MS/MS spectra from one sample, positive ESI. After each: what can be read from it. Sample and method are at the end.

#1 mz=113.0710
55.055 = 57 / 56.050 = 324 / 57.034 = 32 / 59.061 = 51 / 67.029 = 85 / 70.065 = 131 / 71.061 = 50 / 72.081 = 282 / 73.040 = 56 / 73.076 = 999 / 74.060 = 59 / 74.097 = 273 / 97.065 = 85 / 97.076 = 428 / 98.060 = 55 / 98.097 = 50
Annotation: Composition C5H9N2O+; not identified further. Confidence 0.93. Elutes at 8.0 min.
Assigned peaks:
- 74.060 = C3H8NO+
- 73.040 = C2H5N2O+
- 71.061 = C3H7N2+
- 70.065 = C4H8N+
- 67.029 = C3H3N2+
- 59.061 = C2H7N2+
- 56.050 = C3H6N+
- 55.055 = C4H7+

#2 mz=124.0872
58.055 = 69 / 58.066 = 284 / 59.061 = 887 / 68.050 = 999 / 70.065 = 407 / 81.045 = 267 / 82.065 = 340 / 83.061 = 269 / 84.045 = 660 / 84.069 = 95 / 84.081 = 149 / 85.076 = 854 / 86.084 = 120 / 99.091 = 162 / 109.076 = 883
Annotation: Composition C6H10N3+; not identified further. Confidence 0.94. Elutes at 8.1 min.
Assigned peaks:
- 85.076 = C4H9N2+
- 84.081 = C5H10N+
- 83.061 = C4H7N2+
- 82.065 = C5H8N+
- 81.045 = C4H5N2+
- 70.065 = C4H8N+
- 68.050 = C4H6N+
- 59.061 = C2H7N2+
- 58.066 = C3H8N+

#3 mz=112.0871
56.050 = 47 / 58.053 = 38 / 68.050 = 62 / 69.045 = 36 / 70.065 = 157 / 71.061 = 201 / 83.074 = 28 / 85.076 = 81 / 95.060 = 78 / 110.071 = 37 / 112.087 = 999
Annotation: Composition C5H10N3+; not identified further. Confidence 1.00. Elutes at 8.1 min.
Assigned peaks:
- 112.087 = C5H10N3+ (precursor)
- 95.060 = C5H7N2+
- 85.076 = C4H9N2+
- 71.061 = C3H7N2+
- 70.065 = C4H8N+
- 69.045 = C3H5N2+
- 68.050 = C4H6N+
- 56.050 = C3H6N+

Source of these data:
Organism or sample type: Homo sapiens
Acquired on: Q Exactive
Preparation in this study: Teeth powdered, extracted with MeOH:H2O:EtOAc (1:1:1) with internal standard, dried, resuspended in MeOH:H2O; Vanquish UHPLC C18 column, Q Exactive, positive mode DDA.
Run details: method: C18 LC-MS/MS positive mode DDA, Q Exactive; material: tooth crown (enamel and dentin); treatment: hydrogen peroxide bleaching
Project: phase 3 300 human teeth samples
MassIVE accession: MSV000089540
